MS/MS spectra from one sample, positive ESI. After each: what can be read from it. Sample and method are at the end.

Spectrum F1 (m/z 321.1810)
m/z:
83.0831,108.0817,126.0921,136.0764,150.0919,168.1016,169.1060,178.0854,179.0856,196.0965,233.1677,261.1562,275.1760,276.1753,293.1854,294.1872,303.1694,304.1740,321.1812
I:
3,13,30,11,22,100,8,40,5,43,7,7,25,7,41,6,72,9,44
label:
-,-,C7H12NO+,C8H10NO+,C9H12NO+,C9H14NO2+,-,C10H12NO2+,C14H11+,C10H14NO3+,-,-,C16H23N2O2+ (CH2O2 lost),-,C16H25N2O3+ (CO lost),-,C17H23N2O3+ (H2O lost),-,precursor
Composition C17H25N2O4+; not identified further. Confidence 1.00. Eluted at 167 s.

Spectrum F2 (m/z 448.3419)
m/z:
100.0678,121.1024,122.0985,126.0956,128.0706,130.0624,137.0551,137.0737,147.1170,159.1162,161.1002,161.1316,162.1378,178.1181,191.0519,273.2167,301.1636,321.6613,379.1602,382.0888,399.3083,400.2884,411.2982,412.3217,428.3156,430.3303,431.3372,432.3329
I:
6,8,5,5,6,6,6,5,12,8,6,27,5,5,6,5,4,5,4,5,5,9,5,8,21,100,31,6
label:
-,-,-,-,C6H10NO2+,-,-,-,C11H15+,C12H15+,-,C12H17+,-,-,-,-,-,-,-,-,-,-,-,C27H42NO2+ (2 H2O lost),-,C27H44NO3+ (H2O lost),C27H45NO3+•,-
Composition C27H46NO4+; not identified further. Confidence 0.99. Eluted at 169 s.

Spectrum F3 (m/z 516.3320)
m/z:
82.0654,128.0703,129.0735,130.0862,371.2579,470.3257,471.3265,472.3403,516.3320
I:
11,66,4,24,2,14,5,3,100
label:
C5H8N+,C6H10NO2+,-,C6H12NO2+,-,C29H44NO4+ (CH2O2 lost),-,C29H46NO4+ (CO2 lost),precursor
Formula C30H45NO6 ([M+H]+), rings plus double bonds: 9. No structure assigned. Eluted at 176 s.

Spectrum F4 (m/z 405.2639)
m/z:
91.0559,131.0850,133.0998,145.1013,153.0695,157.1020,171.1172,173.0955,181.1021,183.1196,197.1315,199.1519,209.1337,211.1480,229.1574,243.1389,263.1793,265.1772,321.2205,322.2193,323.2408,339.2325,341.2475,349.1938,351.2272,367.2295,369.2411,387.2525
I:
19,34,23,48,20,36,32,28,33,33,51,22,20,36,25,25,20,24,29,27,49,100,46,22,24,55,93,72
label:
-,C10H11+,-,C11H13+,C12H9+,C12H13+,C13H15+,C12H13O+,-,-,C15H17+,-,-,C16H19+,C16H21O+,C16H19O2+,-,-,C23H29O+ (CH8O4 lost),-,-,C23H31O2+ (CH6O3 lost),C23H33O2+ (CH2O2 + H2O lost),-,-,-,C24H33O3+ (2 H2O lost),C24H35O4+ (H2O lost)
Composition C24H37O5+; not identified further. Class: Steroids and steroid derivatives. Confidence 0.99. Eluted at 179 s.

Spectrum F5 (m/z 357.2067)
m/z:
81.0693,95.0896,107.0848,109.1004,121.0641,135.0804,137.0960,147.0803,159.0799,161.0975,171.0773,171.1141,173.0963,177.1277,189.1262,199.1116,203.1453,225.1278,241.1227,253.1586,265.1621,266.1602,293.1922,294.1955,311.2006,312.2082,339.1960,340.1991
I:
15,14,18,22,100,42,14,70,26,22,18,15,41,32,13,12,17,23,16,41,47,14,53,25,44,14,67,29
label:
C6H9+,-,C8H11+,C8H13+,C8H9O+,C9H11O+,C9H13O+,C10H11O+,C11H11O+,-,-,-,C12H13O+,C12H17O+,-,C14H15O+,-,C16H17O+,C16H17O2+,C18H21O+,-,-,-,-,C21H27O2+ (CH2O2 lost),C21H28O2+•,C22H27O3+ (H2O lost),-
Likely formula C22H28O4 ([M+H]+, ion C22H29O4+). Class: Steroids and steroid derivatives. Confidence 0.95. Eluted at 185 s.
Possible structures for C22H28O4 [M+H]+ (probability): 0.08 CC(C(=O)O)C1CCC2C3CCC4=CC(=O)C=CC4(C)C3C(=O)CC12C | 0.05 CC1CC2C3CCC4=CC(=O)C=CC4(C)C3CCC2(C)C1C(=O)C(=O)O | 0.05 CC(C(=O)O)C1CCC2C3CCC4=CC(=O)C=CC4(C)C3CC(=O)C12C (in silico) | 0.04 CC1CC2C3CCC4=CC(=O)C=CC4(C)C34OC4CC2(C)C1C(=O)CO | 0.78 not listed

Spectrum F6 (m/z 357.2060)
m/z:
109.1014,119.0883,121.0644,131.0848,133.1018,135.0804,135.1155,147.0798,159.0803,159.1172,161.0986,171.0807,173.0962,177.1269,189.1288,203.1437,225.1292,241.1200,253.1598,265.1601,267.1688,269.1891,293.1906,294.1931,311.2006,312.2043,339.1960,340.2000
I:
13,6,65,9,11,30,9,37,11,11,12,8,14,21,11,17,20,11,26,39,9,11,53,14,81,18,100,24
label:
C8H13+,-,C8H9O+,C10H11+,C10H13+,C9H11O+,-,C10H11O+,C11H11O+,C12H15+,-,C12H11O+,C12H13O+,C12H17O+,-,C14H19O+,-,-,C18H21O+,-,-,C19H25O+ (C3H4O3 lost),C21H25O+ (CH2O2 + H2O lost),-,C21H27O2+ (CH2O2 lost),-,C22H27O3+ (H2O lost),-
Likely formula C22H28O4 ([M+H]+, ion C22H29O4+). Class: Steroids and steroid derivatives. Confidence 0.98. Eluted at 186 s.
Possible structures for C22H28O4 [M+H]+ (probability): 0.08 CC(C(=O)O)C1CCC2C3CCC4=CC(=O)C=CC4(C)C3C(=O)CC12C | 0.05 CC1CC2C3CCC4=CC(=O)C=CC4(C)C3CCC2(C)C1C(=O)C(=O)O | 0.05 CC(C(=O)O)C1CCC2C3CCC4=CC(=O)C=CC4(C)C3CC(=O)C12C (in silico) | 0.04 CC1CC2C3CCC4=CC(=O)C=CC4(C)C34OC4CC2(C)C1C(=O)CO | 0.78 not listed

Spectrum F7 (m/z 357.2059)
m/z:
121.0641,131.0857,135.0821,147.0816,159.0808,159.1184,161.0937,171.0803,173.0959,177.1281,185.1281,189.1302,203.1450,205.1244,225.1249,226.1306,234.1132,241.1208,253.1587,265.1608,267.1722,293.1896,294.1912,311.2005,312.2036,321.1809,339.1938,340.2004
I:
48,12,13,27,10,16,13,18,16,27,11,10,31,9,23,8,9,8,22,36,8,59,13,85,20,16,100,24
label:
C8H9O+,C10H11+,-,-,C11H11O+,-,-,C12H11O+,C12H13O+,C12H17O+,-,-,-,-,-,-,-,C16H17O2+,C18H21O+,-,-,C21H25O+ (CH2O2 + H2O lost),-,C21H27O2+ (CH2O2 lost),-,-,C22H27O3+ (H2O lost),-
Likely formula C22H28O4 ([M+H]+, ion C22H29O4+). Class: Steroids and steroid derivatives. Confidence 0.96. Eluted at 187 s.
Possible structures for C22H28O4 [M+H]+ (probability): 0.08 CC(C(=O)O)C1CCC2C3CCC4=CC(=O)C=CC4(C)C3C(=O)CC12C | 0.05 CC1CC2C3CCC4=CC(=O)C=CC4(C)C3CCC2(C)C1C(=O)C(=O)O | 0.05 CC(C(=O)O)C1CCC2C3CCC4=CC(=O)C=CC4(C)C3CC(=O)C12C (in silico) | 0.04 CC1CC2C3CCC4=CC(=O)C=CC4(C)C34OC4CC2(C)C1C(=O)CO | 0.78 not listed

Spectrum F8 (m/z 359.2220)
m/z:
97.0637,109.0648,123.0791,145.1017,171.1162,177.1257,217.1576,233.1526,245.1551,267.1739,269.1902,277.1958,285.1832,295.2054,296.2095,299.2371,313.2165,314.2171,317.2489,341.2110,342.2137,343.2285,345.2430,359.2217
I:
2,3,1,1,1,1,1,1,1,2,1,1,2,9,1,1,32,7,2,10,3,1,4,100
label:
-,C7H9O+,-,C11H13+,-,-,-,C15H21O2+,-,C19H23O+ (C3H8O3 lost),-,-,C19H25O2+ (C3H6O2 lost),C21H27O+ (CH2O2 + H2O lost),-,-,C21H29O2+ (CH2O2 lost),-,-,C22H29O3+ (H2O lost),-,-,-,precursor
Composition C22H31O4+; not identified further. Class: Steroids and steroid derivatives. Confidence 1.00. Eluted at 193 s.

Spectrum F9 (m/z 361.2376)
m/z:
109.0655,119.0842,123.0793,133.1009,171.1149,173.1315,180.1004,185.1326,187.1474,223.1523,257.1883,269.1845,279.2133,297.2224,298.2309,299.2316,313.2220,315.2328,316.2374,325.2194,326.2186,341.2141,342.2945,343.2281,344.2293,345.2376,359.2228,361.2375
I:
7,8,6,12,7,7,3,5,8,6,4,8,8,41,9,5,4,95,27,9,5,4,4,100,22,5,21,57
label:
C7H9O+,-,-,C10H13+,-,C13H17+,-,C14H17+,C14H19+,-,-,-,-,C21H29O+ (CH2O2 + H2O lost),-,-,-,C21H31O2+ (CH2O2 lost),-,-,-,-,-,C22H31O3+ (H2O lost),-,-,-,precursor
Likely formula C22H32O4 ([M+H]+, ion C22H33O4+). Confidence 0.94. Eluted at 204 s.
Possible structures for C22H32O4 [M+H]+ (probability): 0.10 CC(C(=O)O)C1CCC2C3CCC4CC5CCC4(C)C3(O5)C(=O)CC12C | 0.03 CC(=O)C1(O)CCC2C3CC=C4CC(OC=O)CCC4(C)C3CCC21C | 0.03 CC(=O)C1(C(=O)O)CCC2C3CC=C4CC(O)CCC4(C)C3CCC21C | 0.84 not listed

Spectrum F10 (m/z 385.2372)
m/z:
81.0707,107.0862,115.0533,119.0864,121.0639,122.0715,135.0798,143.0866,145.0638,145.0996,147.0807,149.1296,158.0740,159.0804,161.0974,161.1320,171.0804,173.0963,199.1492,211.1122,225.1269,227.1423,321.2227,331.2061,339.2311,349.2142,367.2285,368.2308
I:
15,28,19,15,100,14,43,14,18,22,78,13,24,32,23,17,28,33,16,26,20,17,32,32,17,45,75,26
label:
C6H9+,C8H11+,C9H7+,C9H11+,C8H9O+,-,C9H11O+,-,C10H9O+,-,C10H11O+,-,-,C11H11O+,-,C12H17+,C12H11O+,C12H13O+,-,C15H15O+,C16H17O+,C16H19O+,C23H29O+ (CH2O2 + H2O lost),C24H27O+ (3 H2O lost),C23H31O2+ (CH2O2 lost),C24H29O2+ (2 H2O lost),C24H31O3+ (H2O lost),-
Composition C24H33O4+; not identified further. Confidence 1.00. Eluted at 204 s.

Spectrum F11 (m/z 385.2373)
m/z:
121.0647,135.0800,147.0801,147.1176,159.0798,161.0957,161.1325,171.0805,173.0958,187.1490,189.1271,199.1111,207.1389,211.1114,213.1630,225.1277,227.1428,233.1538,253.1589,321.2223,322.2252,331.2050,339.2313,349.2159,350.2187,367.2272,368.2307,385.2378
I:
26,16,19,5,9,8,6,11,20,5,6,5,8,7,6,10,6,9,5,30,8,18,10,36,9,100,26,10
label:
C8H9O+,-,C10H11O+,C11H15+,C11H11O+,C11H13O+,C12H17+,C12H11O+,C12H13O+,C14H19+,C13H17O+,C14H15O+,-,C15H15O+,C16H21+,C16H17O+,C16H19O+,-,C18H21O+,C23H29O+ (CH2O2 + H2O lost),-,C24H27O+ (3 H2O lost),-,C24H29O2+ (2 H2O lost),-,C24H31O3+ (H2O lost),-,precursor
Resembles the [M+H-H2O]+ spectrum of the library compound (CC(C=CC(=O)O)C1CCC2C3C(=O)CC4CC(O)CCC4(C)C3CCC12C, m/z 371.2581); the precursor differs by +O -H2. 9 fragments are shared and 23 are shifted. That gives C24H33O4+. The link is tentative. Eluted at 205 s.

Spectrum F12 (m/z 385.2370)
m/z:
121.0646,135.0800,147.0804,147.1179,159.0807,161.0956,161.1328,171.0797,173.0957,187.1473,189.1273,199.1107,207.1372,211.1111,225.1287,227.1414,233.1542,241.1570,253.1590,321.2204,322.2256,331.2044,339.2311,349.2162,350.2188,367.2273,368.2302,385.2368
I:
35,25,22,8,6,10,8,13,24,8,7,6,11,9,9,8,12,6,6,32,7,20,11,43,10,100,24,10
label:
C8H9O+,C9H11O+,C10H11O+,-,C11H11O+,C11H13O+,C12H17+,C12H11O+,C12H13O+,C14H19+,C13H17O+,C14H15O+,-,C15H15O+,-,-,-,-,-,C23H29O+ (CH2O2 + H2O lost),-,C24H27O+ (3 H2O lost),C23H31O2+ (CH2O2 lost),C24H29O2+ (2 H2O lost),-,C24H31O3+ (H2O lost),-,precursor
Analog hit: 3-alpha-7-beta-12-keto | CC(CCC(=O)O)C1CCC2C3C(O)CC4CC(O)CCC4(C)C3CC(=O)C12C | [M+H-2H2O]+ | delta +13.9793 | +O -H2. (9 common, 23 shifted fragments) Ion formula C24H33O4+. The formula is firmer than the structure. Eluted at 205 s.

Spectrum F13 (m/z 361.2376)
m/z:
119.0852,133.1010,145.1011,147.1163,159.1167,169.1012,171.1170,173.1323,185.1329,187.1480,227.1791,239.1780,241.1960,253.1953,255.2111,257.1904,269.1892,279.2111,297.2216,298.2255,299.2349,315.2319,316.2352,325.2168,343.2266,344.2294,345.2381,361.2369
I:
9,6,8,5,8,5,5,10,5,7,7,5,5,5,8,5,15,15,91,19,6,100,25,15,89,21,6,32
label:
C9H11+,C10H13+,C11H13+,C11H15+,C12H15+,C13H13+,C13H15+,C13H17+,C14H17+,C14H19+,C17H23+,C18H23+,C18H25+,C19H25+,C19H27+,C18H25O+,C19H25O+ (C3H8O3 lost),C21H27+ (CH6O4 lost),C21H29O+ (CH2O2 + H2O lost),-,-,C21H31O2+ (CH2O2 lost),-,C22H29O2+ (2 H2O lost),C22H31O3+ (H2O lost),-,-,precursor
Composition C22H33O4+; not identified further. Confidence 1.00. Eluted at 208 s.

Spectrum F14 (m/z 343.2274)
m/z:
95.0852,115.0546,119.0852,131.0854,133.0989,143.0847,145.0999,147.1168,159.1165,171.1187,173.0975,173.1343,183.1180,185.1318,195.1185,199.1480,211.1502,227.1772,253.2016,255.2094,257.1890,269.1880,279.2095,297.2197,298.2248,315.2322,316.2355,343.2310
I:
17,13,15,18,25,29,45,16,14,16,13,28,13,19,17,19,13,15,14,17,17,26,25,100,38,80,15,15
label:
C7H11+,C9H7+,C9H11+,C10H11+,-,C11H11+,-,C11H15+,C12H15+,-,-,-,-,C14H17+,-,C15H19+,-,-,-,C19H27+ (C3H4O3 lost),C18H25O+ (C4H6O2 lost),-,C21H27+ (CH2O2 + H2O lost),C21H29O+ (CH2O2 lost),-,C21H31O2+ (CO lost),-,-
Composition C22H31O3+; not identified further. Confidence 1.00. Eluted at 208 s.

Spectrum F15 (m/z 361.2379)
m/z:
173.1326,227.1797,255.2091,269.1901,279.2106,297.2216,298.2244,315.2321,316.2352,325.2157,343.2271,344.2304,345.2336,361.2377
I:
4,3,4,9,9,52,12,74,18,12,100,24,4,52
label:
-,-,-,C19H25O+ (C3H8O3 lost),C21H27+ (CH6O4 lost),C21H29O+ (CH2O2 + H2O lost),-,C21H31O2+ (CH2O2 lost),-,C22H29O2+ (2 H2O lost),C22H31O3+ (H2O lost),-,-,precursor
Composition C22H33O4+; not identified further. Confidence 1.00. Eluted at 210 s.

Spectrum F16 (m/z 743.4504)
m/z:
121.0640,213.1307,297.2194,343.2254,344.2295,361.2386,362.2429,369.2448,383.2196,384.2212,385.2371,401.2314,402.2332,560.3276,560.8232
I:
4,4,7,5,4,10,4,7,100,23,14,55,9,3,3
Unassigned. Eluted at 210 s.

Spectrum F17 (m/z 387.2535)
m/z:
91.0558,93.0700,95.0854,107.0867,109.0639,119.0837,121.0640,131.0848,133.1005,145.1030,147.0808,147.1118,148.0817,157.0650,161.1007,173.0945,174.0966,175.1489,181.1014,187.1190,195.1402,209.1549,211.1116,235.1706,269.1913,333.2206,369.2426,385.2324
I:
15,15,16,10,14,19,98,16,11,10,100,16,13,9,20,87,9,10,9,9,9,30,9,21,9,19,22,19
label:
-,C7H9+,C7H11+,-,C7H9O+,-,C8H9O+,C10H11+,C10H13+,-,C10H11O+,-,-,C11H9O+,-,-,-,C13H19+,C14H13+,-,-,-,C15H15O+,-,C19H25O+,C24H29O+ (3 H2O lost),C24H33O3+ (H2O lost),-
Composition C24H35O4+; not identified further. Confidence 1.00. Eluted at 211 s.

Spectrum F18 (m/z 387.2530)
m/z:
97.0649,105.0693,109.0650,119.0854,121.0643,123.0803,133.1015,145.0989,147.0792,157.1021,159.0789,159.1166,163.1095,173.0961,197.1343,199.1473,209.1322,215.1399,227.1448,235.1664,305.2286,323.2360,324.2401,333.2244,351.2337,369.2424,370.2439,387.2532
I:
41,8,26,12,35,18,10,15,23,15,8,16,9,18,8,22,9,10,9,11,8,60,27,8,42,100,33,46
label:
C6H9O+,C8H9+,C7H9O+,C9H11+,C8H9O+,C8H11O+,C10H13+,-,-,-,-,C12H15+,-,C12H13O+,-,C15H19+,C16H17+,-,-,-,-,C23H31O+ (CH2O2 + H2O lost),-,-,-,C24H33O3+ (H2O lost),-,precursor
Likely formula C24H34O4 ([M+H]+, ion C24H35O4+). Class: Steroids and steroid derivatives. Confidence 0.93. Eluted at 212 s.
Possible structures for C24H34O4 [M+H]+ (probability): 0.40 3,12-Dioxochol-4-en-24-oic Acid, CC(CCC(=O)O)C1CCC2C3CCC4=CC(=O)CCC4(C)C3CC(=O)C12C | 0.03 CC12CCC(=O)C=C1CCC1C2CCC2(C)C1C1CCC1C2(O)CCC(=O)O | 0.57 not listed

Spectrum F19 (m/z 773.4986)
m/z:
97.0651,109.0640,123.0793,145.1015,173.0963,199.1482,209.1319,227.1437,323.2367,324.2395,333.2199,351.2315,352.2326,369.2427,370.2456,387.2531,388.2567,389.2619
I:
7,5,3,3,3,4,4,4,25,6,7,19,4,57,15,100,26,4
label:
C6H9O+,C7H9O+,-,-,-,C15H19+,-,-,C23H31O+,-,C24H29O+,C24H31O2+,-,C24H33O3+,-,C24H35O4+,-,-
Composition C48H69O8+; not identified further. Confidence 0.93. Eluted at 213 s.

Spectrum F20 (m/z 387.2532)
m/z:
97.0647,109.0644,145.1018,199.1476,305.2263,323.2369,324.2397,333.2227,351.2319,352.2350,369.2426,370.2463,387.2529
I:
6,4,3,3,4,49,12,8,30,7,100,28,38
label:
C6H9O+,C7H9O+,-,-,-,C23H31O+ (CH2O2 + H2O lost),-,C24H29O+ (3 H2O lost),C24H31O2+ (2 H2O lost),-,C24H33O3+ (H2O lost),-,precursor
Composition C24H35O4+; not identified further. Class: Steroids and steroid derivatives. Confidence 1.00. Eluted at 213 s.

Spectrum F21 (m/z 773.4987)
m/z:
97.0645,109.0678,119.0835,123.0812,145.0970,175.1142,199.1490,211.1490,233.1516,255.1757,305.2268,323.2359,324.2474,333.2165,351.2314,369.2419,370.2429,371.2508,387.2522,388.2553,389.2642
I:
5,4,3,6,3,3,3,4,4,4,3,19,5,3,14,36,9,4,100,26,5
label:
C6H9O+,-,-,C8H11O+,-,-,-,-,-,-,-,C23H31O+,-,-,C24H31O2+,C24H33O3+,-,-,C24H35O4+,-,-
Composition C48H69O8+; not identified further. Class: Steroids and steroid derivatives. Confidence 0.93. Eluted at 213 s.

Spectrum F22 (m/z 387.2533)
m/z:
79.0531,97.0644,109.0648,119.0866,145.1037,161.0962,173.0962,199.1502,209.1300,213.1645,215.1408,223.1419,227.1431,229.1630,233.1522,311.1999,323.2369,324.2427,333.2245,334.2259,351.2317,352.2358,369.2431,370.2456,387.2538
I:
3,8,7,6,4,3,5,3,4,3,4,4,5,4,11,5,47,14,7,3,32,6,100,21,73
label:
-,C6H9O+,C7H9O+,-,-,-,C12H13O+,-,-,-,-,-,C16H19O+,-,C15H21O2+,C21H27O2+ (C3H8O2 lost),C23H31O+ (CH2O2 + H2O lost),-,-,-,C24H31O2+ (2 H2O lost),-,C24H33O3+ (H2O lost),-,precursor
Composition C24H35O4+; not identified further. Class: Steroids and steroid derivatives. Confidence 1.00. Eluted at 214 s.

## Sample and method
Organism or sample type: Homo sapiens
Instrument: maXis
Method: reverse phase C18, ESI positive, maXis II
Clinical group: healthy
Extract: methanol-water (1:1)
Material: feces
Dataset: twin study
Keywords: fecal, NAFLD, twins
MassIVE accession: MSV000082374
